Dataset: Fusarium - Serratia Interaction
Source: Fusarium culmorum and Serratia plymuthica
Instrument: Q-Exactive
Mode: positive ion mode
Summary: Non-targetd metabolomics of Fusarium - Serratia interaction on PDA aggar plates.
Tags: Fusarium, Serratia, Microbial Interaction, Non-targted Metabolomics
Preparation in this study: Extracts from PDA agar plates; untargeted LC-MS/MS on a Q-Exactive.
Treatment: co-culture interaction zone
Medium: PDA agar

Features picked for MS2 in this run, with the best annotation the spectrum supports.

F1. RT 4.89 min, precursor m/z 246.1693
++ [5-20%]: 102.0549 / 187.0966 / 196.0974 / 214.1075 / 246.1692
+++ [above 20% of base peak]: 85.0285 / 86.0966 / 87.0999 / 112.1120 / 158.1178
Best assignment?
Composition C12H24NO4+; not identified further. Confidence 0.97.
Annotated peaks: 85.0285 C4H5O2+ | 86.0966 C5H12N+ | 102.0549 C4H8NO2+ | 112.1120 C7H14N+ | 158.1178 C8H16NO2+ (C4H8O2 lost) | 187.0966 C9H15O4+ (C3H9N lost) | 246.1692 C12H24NO4+ precursor

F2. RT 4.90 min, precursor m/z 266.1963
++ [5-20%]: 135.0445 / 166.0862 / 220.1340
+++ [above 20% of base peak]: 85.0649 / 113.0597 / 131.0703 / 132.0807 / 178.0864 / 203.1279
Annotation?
Composition C12H28NO5+; not identified further. Confidence 0.98.
Annotated peaks: 85.0649 C5H9O+ | 113.0597 C6H9O2+ | 131.0703 C6H11O3+ | 203.1279 C10H19O4+ (C2H9NO lost)

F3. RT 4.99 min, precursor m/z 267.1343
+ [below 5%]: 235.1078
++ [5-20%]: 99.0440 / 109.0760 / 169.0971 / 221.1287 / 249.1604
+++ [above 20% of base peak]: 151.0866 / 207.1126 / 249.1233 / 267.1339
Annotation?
Composition C13H19N2O4+; not identified further. Confidence 0.98.
Annotated peaks: 99.0440 C5H7O2+ | 109.0760 C6H9N2+ | 151.0866 C8H11N2O+ | 169.0971 C8H13N2O2+ (C5H6O2 lost) | 207.1126 C11H15N2O2+ (C2H4O2 lost) | 221.1287 C12H17N2O2+ (CH2O2 lost) | 235.1078 C12H15N2O3+ (CH4O lost) | 249.1233 C13H17N2O3+ (H2O lost) | 267.1339 C13H19N2O4+ precursor

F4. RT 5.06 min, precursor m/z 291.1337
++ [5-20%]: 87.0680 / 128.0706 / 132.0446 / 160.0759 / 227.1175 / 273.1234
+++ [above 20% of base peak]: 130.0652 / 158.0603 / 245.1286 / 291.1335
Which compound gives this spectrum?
Likely formula C15H18N2O4 ([M+H]+, ion C15H19N2O4+). Likely class: Carboxylic acids and derivatives. Confidence 0.93.
Annotated peaks: 128.0706 C6H10NO2+ | 130.0652 C9H8N+ | 132.0446 C8H6NO+ | 158.0603 C10H8NO+ | 160.0759 C10H10NO+ | 227.1175 C14H15N2O+ (CH2O2 + H2O lost) | 245.1286 C14H17N2O2+ (CH2O2 lost) | 273.1234 C15H17N2O3+ (H2O lost) | 291.1335 C15H19N2O4+ precursor

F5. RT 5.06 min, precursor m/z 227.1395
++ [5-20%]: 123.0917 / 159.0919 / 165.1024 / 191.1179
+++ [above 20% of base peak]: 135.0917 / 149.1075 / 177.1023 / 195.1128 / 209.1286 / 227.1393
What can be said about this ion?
Likely formula C11H18N2O3 ([M+H]+, ion C11H19N2O3+). Confidence 0.74.
Annotated peaks: 123.0917 C7H11N2+ | 135.0917 C8H11N2+ (C3H8O3 lost) | 149.1075 C9H13N2+ (C2H6O3 lost) | 159.0919 C10H11N2+ (CH8O3 lost) | 165.1024 C9H13N2O+ (C2H6O2 lost) | 177.1023 C10H13N2O+ (CH6O2 lost) | 191.1179 C11H15N2O+ (2 H2O lost) | 195.1128 C10H15N2O2+ (CH4O lost) | 209.1286 C11H17N2O2+ (H2O lost) | 227.1393 C11H19N2O3+ precursor

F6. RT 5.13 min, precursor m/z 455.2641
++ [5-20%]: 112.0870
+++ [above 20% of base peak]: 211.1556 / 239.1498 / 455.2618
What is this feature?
Unassigned.

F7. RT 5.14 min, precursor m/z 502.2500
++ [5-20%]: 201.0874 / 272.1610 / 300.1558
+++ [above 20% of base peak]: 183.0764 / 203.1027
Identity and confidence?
Likely formula C21H35N5O9 ([M+H]+, ion C21H36N5O9+). Confidence 0.97.
Annotated peaks: 183.0764 C8H11N2O3+ | 201.0874 C8H13N2O4+ | 203.1027 C8H15N2O4+ | 272.1610 C12H22N3O4+ | 300.1558 C13H22N3O5+

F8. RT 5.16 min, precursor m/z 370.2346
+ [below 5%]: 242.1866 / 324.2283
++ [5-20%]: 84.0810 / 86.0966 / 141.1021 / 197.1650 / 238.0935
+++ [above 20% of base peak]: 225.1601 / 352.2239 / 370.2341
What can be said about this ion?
Composition C18H32N3O5+; not identified further. Confidence 0.98.
Annotated peaks: 84.0810 C5H10N+ | 86.0966 C5H12N+ | 141.1021 C7H13N2O+ | 197.1650 C11H21N2O+ | 225.1601 C12H21N2O2+ | 242.1866 C12H24N3O2+ | 324.2283 C17H30N3O3+ (CH2O2 lost) | 352.2239 C18H30N3O4+ (H2O lost) | 370.2341 C18H32N3O5+ precursor

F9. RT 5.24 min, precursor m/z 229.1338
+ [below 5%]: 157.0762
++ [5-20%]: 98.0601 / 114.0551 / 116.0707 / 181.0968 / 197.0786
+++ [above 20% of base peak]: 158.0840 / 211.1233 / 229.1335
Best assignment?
Composition C14H17N2O+; not identified further. Likely class: Indoles and derivatives. Confidence 1.00.
Annotated peaks: 98.0601 C5H8NO+ | 157.0762 C10H9N2+ (C4H8O lost) | 158.0840 C10H10N2+• | 211.1233 C14H15N2+ (H2O lost) | 229.1335 C14H17N2O+ precursor

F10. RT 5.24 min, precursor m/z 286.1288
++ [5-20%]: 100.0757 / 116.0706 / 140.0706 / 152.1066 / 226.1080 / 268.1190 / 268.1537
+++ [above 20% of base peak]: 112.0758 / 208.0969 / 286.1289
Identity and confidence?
Composition C13H20NO6+; not identified further. Confidence 0.99.
Annotated peaks: 100.0757 C5H10NO+ | 112.0758 C6H10NO+ | 116.0706 C5H10NO2+ | 140.0706 C7H10NO2+ | 152.1066 C9H14NO+ | 208.0969 C11H14NO3+ (C2H6O3 lost) | 226.1080 C11H16NO4+ (C2H4O2 lost) | 268.1190 C13H18NO5+ (H2O lost) | 286.1289 C13H20NO6+ precursor

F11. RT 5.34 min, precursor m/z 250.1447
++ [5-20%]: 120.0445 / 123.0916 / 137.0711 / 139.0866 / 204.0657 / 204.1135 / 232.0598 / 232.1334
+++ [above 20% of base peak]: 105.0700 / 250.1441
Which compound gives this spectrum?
Composition C14H20NO3+; not identified further. Confidence 1.00.
Annotated peaks: 105.0700 C8H9+ | 120.0445 C7H6NO+ | 232.1334 C14H18NO2+ (H2O lost) | 250.1441 C14H20NO3+ precursor

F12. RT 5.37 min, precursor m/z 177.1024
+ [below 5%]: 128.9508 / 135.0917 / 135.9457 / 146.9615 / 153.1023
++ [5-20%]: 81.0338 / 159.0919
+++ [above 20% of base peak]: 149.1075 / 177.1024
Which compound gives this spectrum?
Composition C10H13N2O+; not identified further. Confidence 0.93.
Annotated peaks: 81.0338 C5H5O+ (C5H8N2 lost) | 135.0917 C8H11N2+ (C2H2O lost) | 149.1075 C9H13N2+ (CO lost) | 159.0919 C10H11N2+ (H2O lost) | 177.1024 C10H13N2O+ precursor

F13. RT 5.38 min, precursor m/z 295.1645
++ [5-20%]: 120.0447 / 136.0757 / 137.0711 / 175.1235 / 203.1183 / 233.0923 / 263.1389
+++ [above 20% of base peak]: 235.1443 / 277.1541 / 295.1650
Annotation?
Likely formula C15H22N2O4 ([M+H]+, ion C15H23N2O4+). Confidence 0.86.
Annotated peaks: 120.0447 C7H6NO+ | 136.0757 C8H10NO+ | 137.0711 C7H9N2O+ | 175.1235 C11H15N2+ | 203.1183 C12H15N2O+ (C3H8O3 lost) | 233.0923 C12H13N2O3+ (C3H10O lost) | 235.1443 C13H19N2O2+ (C2H4O2 lost) | 263.1389 C14H19N2O3+ (CH4O lost) | 277.1541 C15H21N2O3+ (H2O lost) | 295.1650 C15H23N2O4+ precursor

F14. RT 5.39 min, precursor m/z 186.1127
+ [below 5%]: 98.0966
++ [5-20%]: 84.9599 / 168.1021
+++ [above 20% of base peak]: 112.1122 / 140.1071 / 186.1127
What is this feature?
Composition C9H16NO3+; not identified further. Confidence 1.00.
Annotated peaks: 98.0966 C6H12N+ (C3H4O3 lost) | 112.1122 C7H14N+ (C2H2O3 lost) | 140.1071 C8H14NO+ (CH2O2 lost) | 168.1021 C9H14NO2+ (H2O lost) | 186.1127 C9H16NO3+ precursor

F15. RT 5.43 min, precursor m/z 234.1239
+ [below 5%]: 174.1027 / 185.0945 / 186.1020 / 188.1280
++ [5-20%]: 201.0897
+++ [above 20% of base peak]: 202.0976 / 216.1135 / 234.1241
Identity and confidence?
Likely formula C12H15N3O2 ([M+H]+, ion C12H16N3O2+). Confidence 0.87.
Annotated peaks: 174.1027 C10H12N3+ (C2H4O2 lost) | 186.1020 C11H12N3+ (CH4O2 lost) | 201.0897 C11H11N3O+• | 202.0976 C11H12N3O+ (CH4O lost) | 216.1135 C12H14N3O+ (H2O lost) | 234.1241 C12H16N3O2+ precursor

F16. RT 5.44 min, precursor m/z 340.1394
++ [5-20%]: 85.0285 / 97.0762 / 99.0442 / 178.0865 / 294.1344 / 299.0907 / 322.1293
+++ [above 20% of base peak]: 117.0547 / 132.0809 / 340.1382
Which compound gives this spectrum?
Likely formula C16H21NO7 ([M+H]+, ion C16H22NO7+). Confidence 0.70.
Annotated peaks: 85.0285 C4H5O2+ | 99.0442 C5H7O2+ | 117.0547 C5H9O3+ | 132.0809 C9H10N+ | 178.0865 C10H12NO2+ | 294.1344 C15H20NO5+ (CH2O2 lost) | 322.1293 C16H20NO6+ (H2O lost) | 340.1382 C16H22NO7+ precursor

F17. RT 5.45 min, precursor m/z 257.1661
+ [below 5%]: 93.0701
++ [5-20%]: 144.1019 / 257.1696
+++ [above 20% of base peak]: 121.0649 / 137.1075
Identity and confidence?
Composition C16H21N2O+; not identified further. Confidence 1.00.
Annotated peaks: 93.0701 C7H9+ | 121.0649 C8H9O+ | 137.1075 C8H13N2+

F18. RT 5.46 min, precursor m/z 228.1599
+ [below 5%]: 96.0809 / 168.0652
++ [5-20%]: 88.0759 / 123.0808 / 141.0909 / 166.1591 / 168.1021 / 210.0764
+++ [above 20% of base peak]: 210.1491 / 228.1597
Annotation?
Composition C12H22NO3+; not identified further. Confidence 0.98.
Annotated peaks: 88.0759 C4H10NO+ | 96.0809 C6H10N+ | 123.0808 C8H11O+ | 141.0909 C8H13O2+ (C4H9NO lost) | 166.1591 C11H20N+ (CH2O3 lost) | 168.1021 C9H14NO2+ (C3H8O lost) | 210.1491 C12H20NO2+ (H2O lost) | 228.1597 C12H22NO3+ precursor

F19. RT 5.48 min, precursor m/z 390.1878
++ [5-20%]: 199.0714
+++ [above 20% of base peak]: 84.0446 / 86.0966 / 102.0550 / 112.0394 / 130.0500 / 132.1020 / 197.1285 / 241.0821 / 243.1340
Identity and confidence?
Likely formula C16H27N3O8 ([M+H]+, ion C16H28N3O8+). Confidence 0.99.
Annotated peaks: 84.0446 C4H6NO+ | 86.0966 C5H12N+ | 102.0550 C4H8NO2+ | 112.0394 C5H6NO2+ | 130.0500 C5H8NO3+ | 132.1020 C6H14NO2+ | 197.1285 C10H17N2O2+ | 199.0714 C8H11N2O4+ | 241.0821 C10H13N2O5+ | 243.1340 C11H19N2O4+

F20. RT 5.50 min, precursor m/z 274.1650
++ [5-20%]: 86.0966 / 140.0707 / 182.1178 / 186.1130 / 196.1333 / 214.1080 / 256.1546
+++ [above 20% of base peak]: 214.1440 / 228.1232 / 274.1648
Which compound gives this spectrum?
Likely formula C13H23NO5 ([M+H]+, ion C13H24NO5+). Confidence 0.96.
Annotated peaks: 86.0966 C5H12N+ | 140.0707 C7H10NO2+ | 182.1178 C10H16NO2+ (C3H8O3 lost) | 186.1130 C9H16NO3+ (C4H8O2 lost) | 196.1333 C11H18NO2+ (C2H6O3 lost) | 214.1080 C10H16NO4+ (C3H8O lost) | 214.1440 C11H20NO3+ (C2H4O2 lost) | 228.1232 C11H18NO4+ (C2H6O lost) | 256.1546 C13H22NO4+ (H2O lost) | 274.1648 C13H24NO5+ precursor

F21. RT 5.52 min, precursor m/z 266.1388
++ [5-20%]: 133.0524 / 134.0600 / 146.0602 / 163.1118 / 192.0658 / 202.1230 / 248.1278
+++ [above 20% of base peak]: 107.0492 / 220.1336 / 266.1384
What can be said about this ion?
Composition C14H20NO4+; not identified further. Confidence 1.00.
Annotated peaks: 107.0492 C7H7O+ | 134.0600 C8H8NO+ | 146.0602 C9H8NO+ | 163.1118 C11H15O+ | 192.0658 C10H10NO3+ (C4H10O lost) | 202.1230 C13H16NO+ (CH2O2 + H2O lost) | 220.1336 C13H18NO2+ (CH2O2 lost) | 248.1278 C14H18NO3+ (H2O lost) | 266.1384 C14H20NO4+ precursor

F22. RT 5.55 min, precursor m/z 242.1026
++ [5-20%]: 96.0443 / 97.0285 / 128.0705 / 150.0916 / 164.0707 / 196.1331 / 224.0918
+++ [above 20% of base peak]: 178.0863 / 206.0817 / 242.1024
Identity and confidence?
Likely formula C11H15NO5 ([M+H]+, ion C11H16NO5+). Confidence 0.75.
Annotated peaks: 96.0443 C5H6NO+ | 97.0285 C5H5O2+ | 128.0705 C6H10NO2+ | 150.0916 C9H12NO+ (C2H4O4 lost) | 164.0707 C9H10NO2+ (C2H6O3 lost) | 178.0863 C10H12NO2+ (CH2O2 + H2O lost) | 206.0817 C11H12NO3+ (2 H2O lost) | 224.0918 C11H14NO4+ (H2O lost) | 242.1024 C11H16NO5+ precursor

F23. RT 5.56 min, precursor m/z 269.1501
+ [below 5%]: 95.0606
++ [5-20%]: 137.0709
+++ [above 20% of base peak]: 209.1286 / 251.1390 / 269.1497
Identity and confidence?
Likely formula C13H20N2O4 ([M+H]+, ion C13H21N2O4+). Confidence 0.94.
Annotated peaks: 95.0606 C5H7N2+ | 137.0709 C7H9N2O+ | 209.1286 C11H17N2O2+ (C2H4O2 lost) | 251.1390 C13H19N2O3+ (H2O lost) | 269.1497 C13H21N2O4+ precursor

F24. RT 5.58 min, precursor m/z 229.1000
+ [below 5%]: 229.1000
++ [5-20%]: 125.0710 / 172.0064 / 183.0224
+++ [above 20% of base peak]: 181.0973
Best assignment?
Likely formula C10H16N2O2S ([M+H]+, ion C10H17N2O2S+). Confidence 0.97.
Annotated peaks: 125.0710 C6H9N2O+ | 181.0973 C9H13N2O2+ (CH4S lost) | 229.1000 C10H17N2O2S+ precursor
Structure candidates for C10H16N2O2S [M+H]+, most likely first: cyclo(methionylpropyl), CSCCC1NC(=O)C2CCCN2C1=O 0.34 | none of these 0.66

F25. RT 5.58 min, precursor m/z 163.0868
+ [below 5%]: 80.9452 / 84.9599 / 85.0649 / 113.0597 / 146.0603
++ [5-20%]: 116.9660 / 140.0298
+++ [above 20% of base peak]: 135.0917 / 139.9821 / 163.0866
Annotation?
Composition C9H11N2O+; not identified further. Confidence 0.99.
Annotated peaks: 85.0649 C5H9O+ (C4H2N2 lost) | 135.0917 C8H11N2+ (CO lost) | 146.0603 C9H8NO+ (NH3 lost) | 163.0866 C9H11N2O+ precursor

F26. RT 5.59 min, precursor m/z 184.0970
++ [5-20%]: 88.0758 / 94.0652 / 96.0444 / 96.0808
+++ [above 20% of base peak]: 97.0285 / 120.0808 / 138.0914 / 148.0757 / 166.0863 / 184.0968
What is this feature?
Level 3: related to the [M+H]+ ion of Terrein, CCCC1CC(=O)C(=O)C1=O, with +CH3N (+29.0265 Da). 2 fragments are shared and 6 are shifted. That gives C9H13NO3 ([M+H]+). The formula is firmer than the structure.
Annotated peaks: 120.0808 C8H10N+ (CH2O2 + H2O lost) | 138.0914 C8H12NO+ (CH2O2 lost) | 148.0757 C9H10NO+ (2 H2O lost) | 166.0863 C9H12NO2+ (H2O lost) | 184.0968 C9H14NO3+ precursor

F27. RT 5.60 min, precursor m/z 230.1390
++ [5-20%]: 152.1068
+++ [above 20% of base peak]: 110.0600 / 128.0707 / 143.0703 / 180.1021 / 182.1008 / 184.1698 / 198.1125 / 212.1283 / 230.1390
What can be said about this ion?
Likely formula C11H19NO4 ([M+H]+, ion C11H20NO4+). Confidence 0.92.
Annotated peaks: 110.0600 C6H8NO+ | 128.0707 C6H10NO2+ | 143.0703 C7H11O3+ (C4H9NO lost) | 152.1068 C9H14NO+ (C2H6O3 lost) | 180.1021 C10H14NO2+ (CH6O2 lost) | 198.1125 C10H16NO3+ (CH4O lost) | 212.1283 C11H18NO3+ (H2O lost) | 230.1390 C11H20NO4+ precursor

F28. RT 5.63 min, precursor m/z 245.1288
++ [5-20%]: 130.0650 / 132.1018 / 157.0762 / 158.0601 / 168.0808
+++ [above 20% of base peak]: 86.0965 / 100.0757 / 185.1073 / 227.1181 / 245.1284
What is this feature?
Composition C14H17N2O2+; not identified further. Confidence 1.00.
Annotated peaks: 86.0965 C5H12N+ | 100.0757 C5H10NO+ | 130.0650 C9H8N+ | 157.0762 C10H9N2+ (C4H8O2 lost) | 158.0601 C10H8NO+ (C4H9NO lost) | 168.0808 C12H10N+ (C2H7NO2 lost) | 185.1073 C12H13N2+ (C2H4O2 lost) | 227.1181 C14H15N2O+ (H2O lost) | 245.1284 C14H17N2O2+ precursor

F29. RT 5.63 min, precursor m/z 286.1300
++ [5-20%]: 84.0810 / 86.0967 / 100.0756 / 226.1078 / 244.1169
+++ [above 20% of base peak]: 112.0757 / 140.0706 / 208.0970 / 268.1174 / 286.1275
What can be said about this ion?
Composition C13H20NO6+; not identified further. Confidence 0.99.
Annotated peaks: 84.0810 C5H10N+ | 86.0967 C5H12N+ | 100.0756 C5H10NO+ | 112.0757 C6H10NO+ | 140.0706 C7H10NO2+ | 208.0970 C11H14NO3+ (C2H6O3 lost) | 226.1078 C11H16NO4+ (C2H4O2 lost) | 244.1169 C11H18NO5+ (C2H2O lost) | 268.1174 C13H18NO5+ (H2O lost) | 286.1275 C13H20NO6+ precursor

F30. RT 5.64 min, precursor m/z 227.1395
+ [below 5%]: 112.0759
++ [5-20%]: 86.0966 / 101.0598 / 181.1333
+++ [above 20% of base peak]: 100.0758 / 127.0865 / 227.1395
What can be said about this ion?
Likely formula C11H18N2O3 ([M+H]+, ion C11H19N2O3+). Confidence 0.70.
Annotated peaks: 86.0966 C5H12N+ | 100.0758 C5H10NO+ | 101.0598 C5H9O2+ | 112.0759 C6H10NO+ | 127.0865 C6H11N2O+ | 181.1333 C10H17N2O+ (CH2O2 lost) | 227.1395 C11H19N2O3+ precursor

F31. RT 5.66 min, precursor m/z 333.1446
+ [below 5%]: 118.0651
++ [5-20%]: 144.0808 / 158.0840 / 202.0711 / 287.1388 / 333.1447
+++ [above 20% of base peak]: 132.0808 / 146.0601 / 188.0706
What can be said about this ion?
Level 3: related to the [M+H]+ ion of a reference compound, O=C(O)CCCC(NC(Cc1c[nH]c2ccccc12)C(=O)O)C(=O)O, with -O (-15.9949 Da). (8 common, 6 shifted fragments) Ion C17H21N2O5+, neutral C17H20N2O5. Probably one oxygen fewer (a deoxy form); the site is not known.
Annotated peaks: 118.0651 C8H8N+ | 132.0808 C9H10N+ | 144.0808 C10H10N+ | 146.0601 C9H8NO+ | 188.0706 C11H10NO2+ | 202.0711 C8H12NO5+ | 287.1388 C16H19N2O3+ (CH2O2 lost) | 333.1447 C17H21N2O5+ precursor

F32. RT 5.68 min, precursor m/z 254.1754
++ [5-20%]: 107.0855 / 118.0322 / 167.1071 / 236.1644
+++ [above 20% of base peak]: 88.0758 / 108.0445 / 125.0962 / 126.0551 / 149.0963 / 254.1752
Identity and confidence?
Likely formula C14H23NO3 ([M+H]+, ion C14H24NO3+). Confidence 0.72.
Annotated peaks: 88.0758 C4H10NO+ | 107.0855 C8H11+ | 108.0445 C6H6NO+ | 125.0962 C8H13O+ | 126.0551 C6H8NO2+ | 149.0963 C10H13O+ | 167.1071 C10H15O2+ (C4H9NO lost) | 236.1644 C14H22NO2+ (H2O lost) | 254.1752 C14H24NO3+ precursor

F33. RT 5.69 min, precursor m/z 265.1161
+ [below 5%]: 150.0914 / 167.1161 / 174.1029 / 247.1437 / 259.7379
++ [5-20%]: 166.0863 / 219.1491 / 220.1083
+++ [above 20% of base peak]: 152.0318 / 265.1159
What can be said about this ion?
Composition C11H18N2NaO4+; not identified further. Confidence 0.94.
Annotated peaks: 150.0914 C9H12NO+ | 152.0318 C5H7NNaO3+ | 166.0863 C9H12NO2+ (C2H6NNaO2 lost) | 167.1161 C7H16N2NaO+ (C4H2O3 lost) | 265.1159 C11H18N2NaO4+ precursor

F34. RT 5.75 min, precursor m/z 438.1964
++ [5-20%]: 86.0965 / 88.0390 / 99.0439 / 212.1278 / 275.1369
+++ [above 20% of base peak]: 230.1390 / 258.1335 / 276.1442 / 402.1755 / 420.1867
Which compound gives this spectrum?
Composition C18H32NO11+; not identified further. Confidence 0.99.
Annotated peaks: 86.0965 C5H12N+ | 88.0390 C3H6NO2+ | 99.0439 C5H7O2+ | 212.1278 C11H18NO3+ | 230.1390 C11H20NO4+ | 258.1335 C12H20NO5+ | 276.1442 C12H22NO6+ | 402.1755 C18H28NO9+ (2 H2O lost) | 420.1867 C18H30NO10+ (H2O lost)

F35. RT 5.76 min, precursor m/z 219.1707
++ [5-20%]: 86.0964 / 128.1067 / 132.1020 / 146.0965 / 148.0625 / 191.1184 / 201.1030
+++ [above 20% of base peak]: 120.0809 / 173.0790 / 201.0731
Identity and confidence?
Composition C10H23N2O3+; not identified further. This ion alone may not settle the call. Confidence 0.92.
Annotated peaks: 86.0964 C5H12N+ | 120.0809 C8H10N+ (C2H13NO3 lost) | 128.1067 C7H14NO+ (C3H9NO2 lost) | 132.1020 C6H14NO2+ (C4H9NO lost)

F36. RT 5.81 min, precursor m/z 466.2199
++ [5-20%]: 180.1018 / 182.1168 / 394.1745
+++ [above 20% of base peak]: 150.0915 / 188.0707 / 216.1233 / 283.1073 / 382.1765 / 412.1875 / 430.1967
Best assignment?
Likely formula C22H31N3O8 ([M+H]+, ion C22H32N3O8+). Confidence 0.92.
Annotated peaks: 150.0915 C9H12NO+ | 180.1018 C10H14NO2+ | 182.1168 C10H16NO2+ | 188.0707 C11H10NO2+ | 216.1233 C10H18NO4+ | 382.1765 C21H24N3O4+ (CH8O4 lost) | 412.1875 C22H26N3O5+ (3 H2O lost) | 430.1967 C22H28N3O6+ (2 H2O lost)
Structure candidates for C22H31N3O8 [M+H]+, most likely first: CC(C)C(NCC(=O)C(O)C(O)C(O)CO)C(=O)NC(Cc1c[nH]c2ccccc12)C(=O)O (in silico) 0.08 | CC(C)C(NCC1(O)OC(CO)C(O)C1O)C(=O)NC(Cc1c[nH]c2ccccc12)C(=O)O (in silico) 0.05 | none of these 0.87

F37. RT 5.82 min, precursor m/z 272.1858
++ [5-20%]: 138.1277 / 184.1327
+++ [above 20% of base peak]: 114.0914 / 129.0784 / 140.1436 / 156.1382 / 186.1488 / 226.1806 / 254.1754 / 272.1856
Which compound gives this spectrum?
Likely formula C14H25NO4 ([M+H]+, ion C14H26NO4+). Likely class: Carboxylic acids and derivatives. Confidence 0.71.
Annotated peaks: 114.0914 C6H12NO+ | 138.1277 C9H16N+ | 140.1436 C9H18N+ | 156.1382 C9H18NO+ | 184.1327 C10H18NO2+ (C4H8O2 lost) | 186.1488 C10H20NO2+ (C4H6O2 lost) | 226.1806 C13H24NO2+ (CH2O2 lost) | 254.1754 C14H24NO3+ (H2O lost) | 272.1856 C14H26NO4+ precursor

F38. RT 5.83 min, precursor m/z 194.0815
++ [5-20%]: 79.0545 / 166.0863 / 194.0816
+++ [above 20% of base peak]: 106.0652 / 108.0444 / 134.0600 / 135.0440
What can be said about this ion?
Composition C10H12NO3+; not identified further. Confidence 0.99.
Annotated peaks: 79.0545 C6H7+ | 106.0652 C7H8N+ (C3H4O3 lost) | 108.0444 C6H6NO+ (C4H6O2 lost) | 134.0600 C8H8NO+ (C2H4O2 lost) | 135.0440 C8H7O2+ (C2H5NO lost) | 166.0863 C9H12NO2+ (CO lost) | 194.0816 C10H12NO3+ precursor
